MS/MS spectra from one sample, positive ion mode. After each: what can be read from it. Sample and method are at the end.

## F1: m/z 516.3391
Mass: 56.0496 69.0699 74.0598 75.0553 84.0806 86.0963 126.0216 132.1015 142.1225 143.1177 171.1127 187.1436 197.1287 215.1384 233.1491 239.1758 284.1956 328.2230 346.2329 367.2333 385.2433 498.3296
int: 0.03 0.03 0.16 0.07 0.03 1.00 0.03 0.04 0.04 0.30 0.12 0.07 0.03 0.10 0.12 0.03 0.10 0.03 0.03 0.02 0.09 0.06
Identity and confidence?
Ion C24H46N5O7+, likely [M+H]+ of C24H45N5O7; structure open. Class: Carboxylic acids and derivatives. Confidence 0.99. RT 279 s.
Fragment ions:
- 498.3296 C24H44N5O6+ (loss of H2O)
- 385.2433 C18H33N4O5+
- 284.1956 C14H26N3O3+
- 233.1491 C10H21N2O4+
- 215.1384 C10H19N2O3+
- 187.1436 C9H19N2O2+
- 171.1127 C8H15N2O2+
- 143.1177 C7H15N2O+
- 142.1225 C8H16NO+
- 132.1015 C6H14NO2+
- 86.0963 C5H12N+
- 75.0553 C2H7N2O+
- 74.0598 C3H8NO+

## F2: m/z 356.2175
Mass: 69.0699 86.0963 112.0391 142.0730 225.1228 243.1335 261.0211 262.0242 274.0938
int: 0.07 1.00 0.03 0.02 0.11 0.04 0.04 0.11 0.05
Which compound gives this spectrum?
Ion formula C17H30N3O5+; adduct and structure open. This ion alone may not settle the call. Confidence 0.90. RT 281 s.
Fragment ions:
- 243.1335 C11H19N2O4+
- 225.1228 C11H17N2O3+
- 86.0963 C5H12N+
- 69.0699 C5H9+

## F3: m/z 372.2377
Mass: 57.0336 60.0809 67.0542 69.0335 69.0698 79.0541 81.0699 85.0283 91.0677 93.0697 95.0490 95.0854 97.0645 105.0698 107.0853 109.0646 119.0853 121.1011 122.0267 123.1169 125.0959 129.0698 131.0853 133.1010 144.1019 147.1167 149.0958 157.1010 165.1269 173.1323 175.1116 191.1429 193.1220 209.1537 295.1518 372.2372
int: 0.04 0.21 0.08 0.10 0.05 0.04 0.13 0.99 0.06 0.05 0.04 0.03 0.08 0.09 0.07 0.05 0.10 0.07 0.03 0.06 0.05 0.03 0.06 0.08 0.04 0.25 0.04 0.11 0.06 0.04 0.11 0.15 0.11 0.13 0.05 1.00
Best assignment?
Lipid: CAR 12:2;O2 (C19H33NO6, [M+H]+). RT 280 s.
Fragment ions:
- 372.2372 C19H34NO6+ precursor
- 209.1537 C13H21O2+
- 193.1220 C12H17O2+
- 191.1429 C13H19O+
- 175.1116 C12H15O+
- 165.1269 C11H17O+
- 157.1010 C12H13+
- 149.0958 C10H13O+
- 147.1167 C11H15+
- 144.1019 C7H14NO2+
- 133.1010 C10H13+
- 131.0853 C10H11+
- 125.0959 C8H13O+
- 123.1169 C9H15+
- 121.1011 C9H13+
- 119.0853 C9H11+
- 109.0646 C7H9O+
- 107.0853 C8H11+
- 105.0698 C8H9+
- 97.0645 C6H9O+
- 93.0697 C7H9+
- 85.0283 C4H5O2+
- 81.0699 C6H9+
- 79.0541 C6H7+
- 69.0698 C5H9+
- 69.0335 C4H5O+
- 67.0542 C5H7+
- 60.0809 C3H10N+

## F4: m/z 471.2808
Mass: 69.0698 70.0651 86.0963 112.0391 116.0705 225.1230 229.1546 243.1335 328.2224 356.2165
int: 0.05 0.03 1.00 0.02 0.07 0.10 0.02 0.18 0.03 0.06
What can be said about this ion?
Ion C22H39N4O7+, likely [M+H]+ of C22H38N4O7; structure open. Confidence 0.98. RT 282 s.
Fragment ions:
- 356.2165 C17H30N3O5+
- 243.1335 C11H19N2O4+
- 225.1230 C11H17N2O3+
- 116.0705 C5H10NO2+
- 86.0963 C5H12N+
- 69.0698 C5H9+

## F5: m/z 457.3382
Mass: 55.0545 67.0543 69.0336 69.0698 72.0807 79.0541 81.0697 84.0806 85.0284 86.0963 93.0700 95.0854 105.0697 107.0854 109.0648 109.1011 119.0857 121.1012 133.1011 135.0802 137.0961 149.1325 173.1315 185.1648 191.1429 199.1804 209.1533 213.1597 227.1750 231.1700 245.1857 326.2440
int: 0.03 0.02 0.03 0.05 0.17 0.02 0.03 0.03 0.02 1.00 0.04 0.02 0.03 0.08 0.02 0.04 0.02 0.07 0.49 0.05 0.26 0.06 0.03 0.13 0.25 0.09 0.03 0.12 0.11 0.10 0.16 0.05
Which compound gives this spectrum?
Ion C23H45N4O5+, likely [M+H]+ of C23H44N4O5; structure open. Confidence 0.97. RT 279 s.
Fragment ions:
- 326.2440 C17H32N3O3+
- 245.1857 C12H25N2O3+
- 231.1700 C11H23N2O3+
- 227.1750 C12H23N2O2+
- 213.1597 C11H21N2O2+
- 199.1804 C11H23N2O+
- 191.1429 C13H19O+
- 185.1648 C10H21N2O+
- 149.1325 C11H17+
- 137.0961 C9H13O+
- 135.0802 C9H11O+
- 133.1011 C10H13+
- 121.1012 C9H13+
- 107.0854 C8H11+
- 86.0963 C5H12N+
- 72.0807 C4H10N+
- 69.0698 C5H9+

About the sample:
Organism or sample type: Mus musculus
Acquired on: Q Exactive
Study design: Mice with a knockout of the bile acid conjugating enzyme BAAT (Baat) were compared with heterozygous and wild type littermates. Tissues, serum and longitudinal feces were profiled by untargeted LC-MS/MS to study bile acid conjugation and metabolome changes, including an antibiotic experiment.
This injection: material: cecum; extract: 70% methanol
Study: BAAT knockout mouse metabolome
